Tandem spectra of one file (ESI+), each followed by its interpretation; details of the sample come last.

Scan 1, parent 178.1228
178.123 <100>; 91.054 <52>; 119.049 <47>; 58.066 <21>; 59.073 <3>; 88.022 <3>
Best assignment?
Ion formula C11H16NO+; adduct and structure open. Estimated probability 1.00. Retention time: 1090 s.
Assigned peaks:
- 58.066 C3H8N+ (C8H8O lost)
- 91.054 C7H7+ (C4H9NO lost)
- 119.049 C8H7O+ (C3H9N lost)
- 178.123 precursor
Structure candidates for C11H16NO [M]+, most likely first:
- (3-formylphenyl)methyl-trimethylazanium, C[N+](C)(C)Cc1cccc(C=O)c1: 34%
- (2-formylphenyl)methyl-trimethylazanium, C[N+](C)(C)Cc1ccccc1C=O: 27%
- trimethyl(phenacyl)azanium, C[N+](C)(C)CC(=O)c1ccccc1: 16%
- (4-formylphenyl)methyl-trimethylazanium, C[N+](C)(C)Cc1ccc(C=O)cc1: 4%
- other: 19%

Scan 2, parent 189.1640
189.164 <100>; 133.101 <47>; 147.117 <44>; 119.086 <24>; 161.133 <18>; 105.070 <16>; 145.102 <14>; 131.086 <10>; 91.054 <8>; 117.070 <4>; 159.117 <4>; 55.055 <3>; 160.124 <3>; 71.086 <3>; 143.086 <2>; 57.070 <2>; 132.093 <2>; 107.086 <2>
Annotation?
Ion formula C14H21+; adduct and structure open. Estimated probability 1.00. Retention time: 1090 s.
Assigned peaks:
- 55.055 C4H7+ (C10H14 lost)
- 57.070 C4H9+ (C10H12 lost)
- 71.086 C5H11+ (C9H10 lost)
- 91.054 C7H7+ (C7H14 lost)
- 105.070 C8H9+ (C6H12 lost)
- 107.086 C8H11+ (C6H10 lost)
- 117.070 C9H9+ (C5H12 lost)
- 119.086 C9H11+ (C5H10 lost)
- 131.086 C10H11+ (C4H10 lost)
- 133.101 C10H13+ (C4H8 lost)
- 145.102 C11H13+ (C3H8 lost)
- 147.117 C11H15+ (C3H6 lost)
- 159.117 C12H15+ (C2H6 lost)
- 161.133 C12H17+ (C2H4 lost)
- 189.164 precursor

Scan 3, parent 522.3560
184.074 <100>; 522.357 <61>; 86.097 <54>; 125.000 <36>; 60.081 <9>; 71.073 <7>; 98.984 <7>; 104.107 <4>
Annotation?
Lipid: LPC 18:1 (C26H52NO7P, [M+H]+). Retention time: 1095 s.
Assigned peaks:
- 60.081 C3H10N+
- 86.097 C5H12N+
- 98.984 H4O4P+
- 125.000 C2H6O4P+
- 184.074 C5H15NO4P+
- 522.357 precursor

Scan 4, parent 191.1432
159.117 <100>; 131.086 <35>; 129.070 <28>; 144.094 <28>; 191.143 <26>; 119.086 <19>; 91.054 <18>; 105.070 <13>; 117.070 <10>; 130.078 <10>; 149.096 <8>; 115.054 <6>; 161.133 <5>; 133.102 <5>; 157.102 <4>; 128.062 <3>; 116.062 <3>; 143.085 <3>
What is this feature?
Ion formula C13H19O+; adduct and structure open. Likely class: Benzene and substituted derivatives. Estimated probability 1.00. Retention time: 1097 s.
Assigned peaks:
- 91.054 C7H7+ (C6H12O lost)
- 105.070 C8H9+ (C5H10O lost)
- 117.070 C9H9+ (C4H10O lost)
- 119.086 C9H11+ (C4H8O lost)
- 129.070 C10H9+ (C3H10O lost)
- 131.086 C10H11+ (C3H8O lost)
- 133.102 C10H13+ (C3H6O lost)
- 144.094 C11H12+•
- 149.096 C10H13O+ (C3H6 lost)
- 159.117 C12H15+ (CH4O lost)
- 161.133 C12H17+ (CH2O lost)
- 191.143 precursor

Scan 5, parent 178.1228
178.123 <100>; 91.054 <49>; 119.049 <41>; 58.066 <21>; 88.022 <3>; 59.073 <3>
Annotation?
Ion formula C11H16NO+; adduct and structure open. Estimated probability 1.00. Retention time: 1102 s.
Assigned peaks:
- 58.066 C3H8N+ (C8H8O lost)
- 91.054 C7H7+ (C4H9NO lost)
- 119.049 C8H7O+ (C3H9N lost)
- 178.123 precursor
Structure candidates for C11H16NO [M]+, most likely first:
- (3-formylphenyl)methyl-trimethylazanium, C[N+](C)(C)Cc1cccc(C=O)c1: 34%
- (2-formylphenyl)methyl-trimethylazanium, C[N+](C)(C)Cc1ccccc1C=O: 27%
- trimethyl(phenacyl)azanium, C[N+](C)(C)CC(=O)c1ccccc1: 16%
- (4-formylphenyl)methyl-trimethylazanium, C[N+](C)(C)Cc1ccc(C=O)cc1: 4%
- other: 19%

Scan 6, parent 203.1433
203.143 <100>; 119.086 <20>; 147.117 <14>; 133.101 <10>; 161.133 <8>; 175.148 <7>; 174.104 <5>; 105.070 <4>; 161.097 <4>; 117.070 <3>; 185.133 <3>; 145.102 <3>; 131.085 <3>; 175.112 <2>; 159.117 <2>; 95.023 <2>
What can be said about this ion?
Ion formula C14H19O+; adduct and structure open. Estimated probability 1.00. Retention time: 1103 s.
Assigned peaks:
- 105.070 C8H9+ (C6H10O lost)
- 117.070 C9H9+ (C5H10O lost)
- 119.086 C9H11+ (C5H8O lost)
- 131.085 C10H11+ (C4H8O lost)
- 133.101 C10H13+ (C4H6O lost)
- 145.102 C11H13+ (C3H6O lost)
- 147.117 C11H15+ (C3H4O lost)
- 159.117 C12H15+ (C2H4O lost)
- 161.097 C11H13O+ (C3H6 lost)
- 161.133 C12H17+ (C2H2O lost)
- 174.104 C12H14O+•
- 175.112 C12H15O+ (C2H4 lost)
- 175.148 C13H19+ (CO lost)
- 185.133 C14H17+ (H2O lost)
- 203.143 precursor

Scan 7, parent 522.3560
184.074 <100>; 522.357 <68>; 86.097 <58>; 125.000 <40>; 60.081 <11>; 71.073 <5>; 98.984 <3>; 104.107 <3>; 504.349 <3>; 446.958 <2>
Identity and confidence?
lysophosphatidylcholine; LPC 18:1; C26H52NO7P; [M+H]+. The chain is known only by its carbons and double bonds. Retention time: 1104 s.
Assigned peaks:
- 60.081 C3H10N+
- 86.097 C5H12N+
- 125.000 C2H6O4P+
- 184.074 C5H15NO4P+
- 522.357 precursor

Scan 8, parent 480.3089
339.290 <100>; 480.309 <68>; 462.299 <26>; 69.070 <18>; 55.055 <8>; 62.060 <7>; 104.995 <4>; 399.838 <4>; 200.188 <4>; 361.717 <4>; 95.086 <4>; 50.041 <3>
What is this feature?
LPE 18:1, C23H46NO7P, [M+H]+; lysophosphatidylethanolamine by its class-specific fragments. The chain is known only by its carbons and double bonds. Retention time: 1109 s.
Assigned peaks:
- 55.055 C4H7+
- 62.060 C2H8NO+
- 69.070 C5H9+
- 339.290 C21H39O3+ (C2H8NO4P lost)
- 462.299 C23H45NO6P+ (H2O lost)
- 480.309 precursor

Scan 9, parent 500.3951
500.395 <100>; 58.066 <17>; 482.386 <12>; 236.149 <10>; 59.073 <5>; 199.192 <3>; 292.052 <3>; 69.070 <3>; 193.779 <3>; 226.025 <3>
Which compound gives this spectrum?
Best ion formula, uncertain: C28H54NO6+. Estimated probability 0.70. Retention time: 1109 s.
Assigned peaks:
- 58.066 C3H8N+
- 69.070 C5H9+
- 236.149 C10H22NO5+
- 482.386 C28H52NO5+ (H2O lost)
- 500.395 precursor

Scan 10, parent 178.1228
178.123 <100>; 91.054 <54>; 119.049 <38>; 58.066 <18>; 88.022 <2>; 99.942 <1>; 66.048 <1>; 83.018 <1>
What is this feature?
Ion formula C11H16NO+; adduct and structure open. Estimated probability 1.00. Retention time: 1111 s.
Assigned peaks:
- 58.066 C3H8N+ (C8H8O lost)
- 91.054 C7H7+ (C4H9NO lost)
- 119.049 C8H7O+ (C3H9N lost)
- 178.123 precursor
Structure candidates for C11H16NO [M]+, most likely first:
- (3-formylphenyl)methyl-trimethylazanium, C[N+](C)(C)Cc1cccc(C=O)c1: 34%
- (2-formylphenyl)methyl-trimethylazanium, C[N+](C)(C)Cc1ccccc1C=O: 27%
- trimethyl(phenacyl)azanium, C[N+](C)(C)CC(=O)c1ccccc1: 16%
- (4-formylphenyl)methyl-trimethylazanium, C[N+](C)(C)Cc1ccc(C=O)cc1: 4%
- other: 19%

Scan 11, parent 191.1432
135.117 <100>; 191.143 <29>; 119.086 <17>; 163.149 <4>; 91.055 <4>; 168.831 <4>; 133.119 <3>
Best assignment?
Ion formula C13H19O+; adduct and structure open. Estimated probability 1.00. Retention time: 1112 s.
Assigned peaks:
- 119.086 C9H11+ (C4H8O lost)
- 135.117 C10H15+ (C3H4O lost)
- 163.149 C12H19+ (CO lost)
- 191.143 precursor

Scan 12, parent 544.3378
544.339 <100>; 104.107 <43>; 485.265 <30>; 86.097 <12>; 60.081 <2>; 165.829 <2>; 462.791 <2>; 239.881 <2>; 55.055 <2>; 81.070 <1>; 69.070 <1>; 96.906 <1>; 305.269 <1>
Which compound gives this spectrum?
Ion C26H52NNaO7P+, likely [M+Na]+ of C26H52NO7P; structure open. Likely class: Glycerophospholipids. Estimated probability 0.96. Retention time: 1114 s.
Assigned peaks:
- 60.081 C3H10N+
- 86.097 C5H12N+
- 104.107 C5H14NO+
- 485.265 C23H43NaO7P+ (C3H9N lost)
- 544.339 precursor

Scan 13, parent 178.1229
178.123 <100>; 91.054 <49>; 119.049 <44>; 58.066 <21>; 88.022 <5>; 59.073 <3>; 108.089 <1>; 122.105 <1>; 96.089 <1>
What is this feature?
Ion formula C11H16NO+; adduct and structure open. Estimated probability 1.00. Retention time: 1119 s.
Assigned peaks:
- 58.066 C3H8N+ (C8H8O lost)
- 91.054 C7H7+ (C4H9NO lost)
- 119.049 C8H7O+ (C3H9N lost)
- 178.123 precursor
Structure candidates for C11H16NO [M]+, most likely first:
- (3-formylphenyl)methyl-trimethylazanium, C[N+](C)(C)Cc1cccc(C=O)c1: 34%
- (2-formylphenyl)methyl-trimethylazanium, C[N+](C)(C)Cc1ccccc1C=O: 27%
- trimethyl(phenacyl)azanium, C[N+](C)(C)CC(=O)c1ccccc1: 16%
- (4-formylphenyl)methyl-trimethylazanium, C[N+](C)(C)Cc1ccc(C=O)cc1: 4%
- other: 19%

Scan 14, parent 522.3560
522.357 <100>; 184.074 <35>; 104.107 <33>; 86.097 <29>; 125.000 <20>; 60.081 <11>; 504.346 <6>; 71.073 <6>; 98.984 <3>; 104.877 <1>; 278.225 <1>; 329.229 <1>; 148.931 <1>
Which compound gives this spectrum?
[M+H]+ of LPC 18:1, C26H52NO7P (rule-based lipid annotation). The chain is known only by its carbons and double bonds. Retention time: 1120 s.
Assigned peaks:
- 60.081 C3H10N+
- 86.097 C5H12N+
- 98.984 H4O4P+
- 104.107 C5H14NO+
- 125.000 C2H6O4P+
- 184.074 C5H15NO4P+
- 504.346 C26H51NO6P+ (H2O lost)
- 522.357 precursor

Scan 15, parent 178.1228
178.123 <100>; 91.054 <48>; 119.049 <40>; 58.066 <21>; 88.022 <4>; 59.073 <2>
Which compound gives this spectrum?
Ion formula C11H16NO+; adduct and structure open. Estimated probability 1.00. Retention time: 1128 s.
Assigned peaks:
- 58.066 C3H8N+ (C8H8O lost)
- 91.054 C7H7+ (C4H9NO lost)
- 119.049 C8H7O+ (C3H9N lost)
- 178.123 precursor
Structure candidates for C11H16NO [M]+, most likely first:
- (3-formylphenyl)methyl-trimethylazanium, C[N+](C)(C)Cc1cccc(C=O)c1: 34%
- (2-formylphenyl)methyl-trimethylazanium, C[N+](C)(C)Cc1ccccc1C=O: 27%
- trimethyl(phenacyl)azanium, C[N+](C)(C)CC(=O)c1ccccc1: 16%
- (4-formylphenyl)methyl-trimethylazanium, C[N+](C)(C)Cc1ccc(C=O)cc1: 4%
- other: 19%

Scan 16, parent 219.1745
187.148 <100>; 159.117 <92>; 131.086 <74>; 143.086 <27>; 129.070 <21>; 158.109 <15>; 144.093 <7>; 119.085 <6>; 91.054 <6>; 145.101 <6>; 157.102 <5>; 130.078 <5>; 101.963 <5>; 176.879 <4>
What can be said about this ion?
Ion formula C15H23O+; adduct and structure open. Estimated probability 1.00. Retention time: 1128 s.
Assigned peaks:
- 91.054 C7H7+ (C8H16O lost)
- 119.085 C9H11+ (C6H12O lost)
- 131.086 C10H11+ (C5H12O lost)
- 145.101 C11H13+ (C4H10O lost)
- 157.102 C12H13+ (C3H10O lost)
- 158.109 C12H14+•
- 159.117 C12H15+ (C3H8O lost)
- 187.148 C14H19+ (CH4O lost)

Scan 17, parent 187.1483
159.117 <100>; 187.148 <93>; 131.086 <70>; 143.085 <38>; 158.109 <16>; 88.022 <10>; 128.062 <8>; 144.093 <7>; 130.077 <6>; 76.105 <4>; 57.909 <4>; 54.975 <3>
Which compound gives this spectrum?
Ion formula C14H19+; adduct and structure open. Estimated probability 0.99. Retention time: 1128 s.
Assigned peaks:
- 131.086 C10H11+ (C4H8 lost)
- 143.085 C11H11+ (C3H8 lost)
- 158.109 C12H14+•
- 159.117 C12H15+ (C2H4 lost)
- 187.148 precursor

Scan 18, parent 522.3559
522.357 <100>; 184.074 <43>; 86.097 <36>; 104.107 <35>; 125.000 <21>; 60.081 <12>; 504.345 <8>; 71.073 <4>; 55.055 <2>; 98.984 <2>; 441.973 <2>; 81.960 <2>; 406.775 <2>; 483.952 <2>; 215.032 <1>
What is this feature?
Lipid: LPC 18:1 (C26H52NO7P, [M+H]+). Retention time: 1129 s.
Assigned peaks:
- 55.055 C4H7+
- 60.081 C3H10N+
- 86.097 C5H12N+
- 104.107 C5H14NO+
- 125.000 C2H6O4P+
- 184.074 C5H15NO4P+
- 504.345 C26H51NO6P+ (H2O lost)
- 522.357 precursor

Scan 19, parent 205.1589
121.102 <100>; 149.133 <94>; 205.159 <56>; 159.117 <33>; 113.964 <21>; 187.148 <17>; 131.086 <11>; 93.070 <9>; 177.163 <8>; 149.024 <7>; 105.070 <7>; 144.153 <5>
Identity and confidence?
Ion formula C14H21O+; adduct and structure open. Estimated probability 1.00. Retention time: 1129 s.
Assigned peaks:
- 93.070 C7H9+ (C7H12O lost)
- 105.070 C8H9+ (C6H12O lost)
- 121.102 C9H13+ (C5H8O lost)
- 131.086 C10H11+ (C4H10O lost)
- 149.133 C11H17+ (C3H4O lost)
- 159.117 C12H15+ (C2H6O lost)
- 187.148 C14H19+ (H2O lost)
- 205.159 precursor

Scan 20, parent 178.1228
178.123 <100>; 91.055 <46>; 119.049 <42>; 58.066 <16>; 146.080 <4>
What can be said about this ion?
Ion C11H16NO+, likely [M+H]+ of C11H15NO; structure open. Estimated probability 0.93. Retention time: 1136 s.
Assigned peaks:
- 58.066 C3H8N+ (C8H8O lost)
- 91.055 C7H7+ (C4H9NO lost)
- 119.049 C8H7O+ (C3H9N lost)
- 178.123 precursor

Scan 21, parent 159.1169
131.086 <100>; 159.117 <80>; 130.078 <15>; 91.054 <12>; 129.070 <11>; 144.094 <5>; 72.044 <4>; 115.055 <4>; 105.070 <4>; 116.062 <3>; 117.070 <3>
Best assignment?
Ion formula C12H15+; adduct and structure open. Estimated probability 0.99. Retention time: 1138 s.
Assigned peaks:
- 91.054 C7H7+ (C5H8 lost)
- 129.070 C10H9+ (C2H6 lost)
- 130.078 C10H10+•
- 131.086 C10H11+ (C2H4 lost)
- 159.117 precursor

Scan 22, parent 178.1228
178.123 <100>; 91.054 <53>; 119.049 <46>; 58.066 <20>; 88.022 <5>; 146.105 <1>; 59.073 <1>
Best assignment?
Ion formula C11H16NO+; adduct and structure open. Estimated probability 1.00. Retention time: 1144 s.
Assigned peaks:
- 58.066 C3H8N+ (C8H8O lost)
- 91.054 C7H7+ (C4H9NO lost)
- 119.049 C8H7O+ (C3H9N lost)
- 178.123 precursor
Structure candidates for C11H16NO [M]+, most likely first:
- trimethyl(phenacyl)azanium, C[N+](C)(C)CC(=O)c1ccccc1: 45%
- (4-formylphenyl)methyl-trimethylazanium, C[N+](C)(C)Cc1ccc(C=O)cc1: 7%
- trimethyl-(2-oxo-1-phenylethyl)azanium, C[N+](C)(C)C(C=O)c1ccccc1: 4%
- other: 44%

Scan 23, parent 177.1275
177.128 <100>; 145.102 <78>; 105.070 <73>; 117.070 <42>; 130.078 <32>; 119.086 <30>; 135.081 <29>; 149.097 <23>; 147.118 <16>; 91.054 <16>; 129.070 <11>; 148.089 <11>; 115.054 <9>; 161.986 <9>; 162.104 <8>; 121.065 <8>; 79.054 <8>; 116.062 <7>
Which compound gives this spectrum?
Ion formula C12H17O+; adduct and structure open. Estimated probability 1.00. Retention time: 1145 s.
Assigned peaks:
- 79.054 C6H7+ (C6H10O lost)
- 91.054 C7H7+ (C5H10O lost)
- 105.070 C8H9+ (C4H8O lost)
- 115.054 C9H7+ (C3H10O lost)
- 117.070 C9H9+ (C3H8O lost)
- 119.086 C9H11+ (C3H6O lost)
- 121.065 C8H9O+ (C4H8 lost)
- 129.070 C10H9+ (C2H8O lost)
- 130.078 C10H10+•
- 135.081 C9H11O+ (C3H6 lost)
- 145.102 C11H13+ (CH4O lost)
- 147.118 C11H15+ (CH2O lost)
- 148.089 C10H12O+•
- 149.097 C10H13O+ (C2H4 lost)
- 162.104 C11H14O+•
- 177.128 precursor

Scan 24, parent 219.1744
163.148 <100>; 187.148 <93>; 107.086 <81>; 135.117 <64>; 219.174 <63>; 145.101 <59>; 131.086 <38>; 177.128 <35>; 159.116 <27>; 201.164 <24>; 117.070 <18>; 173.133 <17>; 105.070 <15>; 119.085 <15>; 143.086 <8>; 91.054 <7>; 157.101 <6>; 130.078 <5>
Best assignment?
Ion formula C15H23O+; adduct and structure open. Estimated probability 1.00. Retention time: 1148 s.
Assigned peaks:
- 91.054 C7H7+ (C8H16O lost)
- 105.070 C8H9+ (C7H14O lost)
- 107.086 C8H11+ (C7H12O lost)
- 117.070 C9H9+ (C6H14O lost)
- 119.085 C9H11+ (C6H12O lost)
- 131.086 C10H11+ (C5H12O lost)
- 135.117 C10H15+ (C5H8O lost)
- 145.101 C11H13+ (C4H10O lost)
- 157.101 C12H13+ (C3H10O lost)
- 163.148 C12H19+ (C3H4O lost)
- 173.133 C13H17+ (C2H6O lost)
- 177.128 C12H17O+ (C3H6 lost)
- 187.148 C14H19+ (CH4O lost)
- 201.164 C15H21+ (H2O lost)
- 219.174 precursor

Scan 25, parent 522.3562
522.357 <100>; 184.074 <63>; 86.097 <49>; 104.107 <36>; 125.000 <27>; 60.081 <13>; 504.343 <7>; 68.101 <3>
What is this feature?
Fragments are those of a lysophosphatidylcholine. Mass fits LPC 18:1, C26H52NO7P, as [M+H]+. Double-bond position and branching are not determined. Retention time: 1148 s.
Assigned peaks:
- 60.081 C3H10N+
- 86.097 C5H12N+
- 104.107 C5H14NO+
- 125.000 C2H6O4P+
- 184.074 C5H15NO4P+
- 522.357 precursor

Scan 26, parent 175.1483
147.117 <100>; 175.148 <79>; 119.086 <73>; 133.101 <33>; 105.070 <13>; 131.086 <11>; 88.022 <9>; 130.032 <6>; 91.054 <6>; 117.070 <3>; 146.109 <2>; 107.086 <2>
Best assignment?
Ion formula C13H19+; adduct and structure open. Estimated probability 1.00. Retention time: 1153 s.
Assigned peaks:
- 91.054 C7H7+ (C6H12 lost)
- 105.070 C8H9+ (C5H10 lost)
- 119.086 C9H11+ (C4H8 lost)
- 131.086 C10H11+ (C3H8 lost)
- 133.101 C10H13+ (C3H6 lost)
- 147.117 C11H15+ (C2H4 lost)
- 175.148 precursor

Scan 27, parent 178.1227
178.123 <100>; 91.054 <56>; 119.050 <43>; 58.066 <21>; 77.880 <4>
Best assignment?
Ion C11H16NO+, likely [M+H]+ of C11H15NO; structure open. Estimated probability 0.93. Retention time: 1154 s.
Assigned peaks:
- 58.066 C3H8N+ (C8H8O lost)
- 91.054 C7H7+ (C4H9NO lost)
- 119.050 C8H7O+ (C3H9N lost)
- 178.123 precursor

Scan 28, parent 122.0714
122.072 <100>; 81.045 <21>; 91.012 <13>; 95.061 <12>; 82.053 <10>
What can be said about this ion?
Ion formula C6H8N3+; adduct and structure open. Estimated probability 1.00. Retention time: 1165 s.
Assigned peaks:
- 81.045 C4H5N2+ (C2H3N lost)
- 95.061 C5H7N2+ (HCN lost)
- 122.072 precursor

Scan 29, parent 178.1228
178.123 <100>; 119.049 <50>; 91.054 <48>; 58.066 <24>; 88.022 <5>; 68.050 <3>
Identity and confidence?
Ion formula C11H16NO+; adduct and structure open. Likely class: Benzene and substituted derivatives. Estimated probability 1.00. Retention time: 1171 s.
Assigned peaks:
- 58.066 C3H8N+ (C8H8O lost)
- 68.050 C4H6N+ (C7H10O lost)
- 91.054 C7H7+ (C4H9NO lost)
- 119.049 C8H7O+ (C3H9N lost)
- 178.123 precursor
Structure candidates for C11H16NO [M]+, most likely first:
- (3-formylphenyl)methyl-trimethylazanium, C[N+](C)(C)Cc1cccc(C=O)c1: 34%
- (2-formylphenyl)methyl-trimethylazanium, C[N+](C)(C)Cc1ccccc1C=O: 27%
- trimethyl(phenacyl)azanium, C[N+](C)(C)CC(=O)c1ccccc1: 16%
- (4-formylphenyl)methyl-trimethylazanium, C[N+](C)(C)Cc1ccc(C=O)cc1: 4%
- other: 19%

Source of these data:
Source: Camellia sinensis
MS platform: Thermo Q-Exactive Focus
Sample: material: dark tea leaves
Title: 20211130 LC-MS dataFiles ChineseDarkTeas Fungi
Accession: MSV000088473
